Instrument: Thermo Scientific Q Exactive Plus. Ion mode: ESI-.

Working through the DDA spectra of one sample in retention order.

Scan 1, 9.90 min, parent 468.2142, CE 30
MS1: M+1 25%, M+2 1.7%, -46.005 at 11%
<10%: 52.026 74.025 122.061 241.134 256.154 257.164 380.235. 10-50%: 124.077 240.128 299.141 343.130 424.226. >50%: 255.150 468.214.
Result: Composition C25H30N3O6-; not identified further. Confidence 0.96.
Peak formulas, by exact mass: m/z 124.077 C7H10NO-; m/z 240.128 C15H16N2O-•; m/z 255.150 C16H19N2O-; m/z 299.141 C17H19N2O3-; m/z 343.130 C18H19N2O5-; m/z 380.235 C23H30N3O2-; m/z 424.226 C24H30N3O4-; m/z 468.214 C25H30N3O6- (precursor)

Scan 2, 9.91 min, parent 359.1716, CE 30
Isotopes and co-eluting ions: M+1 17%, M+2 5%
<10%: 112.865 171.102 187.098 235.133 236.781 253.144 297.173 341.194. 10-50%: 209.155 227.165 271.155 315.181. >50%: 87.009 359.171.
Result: Composition C17H27O8-; not identified further. Confidence 1.00.
Peak formulas, by exact mass: m/z 87.009 C3H3O3-; m/z 171.102 C9H15O3-; m/z 187.098 C9H15O4-; m/z 209.155 C13H21O2-; m/z 227.165 C13H23O3-; m/z 235.133 C14H19O3-; m/z 253.144 C14H21O4-; m/z 271.155 C14H23O5-; m/z 315.181 C16H27O6-; m/z 359.171 C17H27O8- (precursor)

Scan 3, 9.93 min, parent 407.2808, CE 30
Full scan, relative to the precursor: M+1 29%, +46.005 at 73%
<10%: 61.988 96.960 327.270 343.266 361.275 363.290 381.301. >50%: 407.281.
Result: Composition C24H39O5-; not identified further. Class: Steroids and steroid derivatives. Confidence 1.00.
Peak formulas, by exact mass: m/z 327.270 C23H35O-; m/z 343.266 C23H35O2-; m/z 361.275 C23H37O3-; m/z 363.290 C23H39O3-; m/z 407.281 C24H39O5- (precursor)

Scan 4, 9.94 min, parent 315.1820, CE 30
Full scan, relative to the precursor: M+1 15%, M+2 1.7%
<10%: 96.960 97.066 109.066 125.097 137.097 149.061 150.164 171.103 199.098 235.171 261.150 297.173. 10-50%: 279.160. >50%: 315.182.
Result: Composition C16H27O6-; not identified further. Confidence 0.98.
Peak formulas, by exact mass: m/z 97.066 C6H9O-; m/z 109.066 C7H9O-; m/z 125.097 C8H13O-; m/z 137.097 C9H13O-; m/z 149.061 C9H9O2-; m/z 171.103 C9H15O3-; m/z 199.098 C10H15O4-; m/z 235.171 C15H23O2-; m/z 261.150 C16H21O3-; m/z 279.160 C16H23O4-; m/z 315.182 C16H27O6- (precursor)

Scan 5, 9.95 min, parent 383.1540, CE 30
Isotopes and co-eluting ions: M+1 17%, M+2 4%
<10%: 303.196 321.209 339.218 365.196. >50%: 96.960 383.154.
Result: Ion C19H27O6S-, likely [M-H]- of C19H28O6S; structure open. Class: Steroids and steroid derivatives. Confidence 0.96.
Peak formulas, by exact mass: m/z 96.960 HO4S-; m/z 383.154 C19H27O6S- (precursor)
Chance of each structure for C19H28O6S [M-H]-: 23% 3beta-sulfooxy-16alpha-hydroxy-androst-5-en-17-one, CC12CCC3C(CC=C4CC(OS(=O)(=O)O)CCC43C)C1CC(O)C2=O; 7% CC12CCC3C(C(O)C=C4CC(OS(=O)(=O)O)CCC43C)C1CCC2=O; 6% CC12CCC3C(CC=C4CC(O)(OS(=O)(=O)O)CCC43C)C1CCC2=O; 5% 11-ketoetiocholanolone sulfate, CC12CC(=O)C3C(CCC4CC(OS(=O)(=O)O)CCC43C)C1CCC2=O; 4% 19-hydroxy-17-oxoandrost-5-en-3-yl sulfuric acid, CC12CCC3C(CC=C4CC(OS(=O)(=O)O)CCC43CO)C1CCC2=O; 55% other
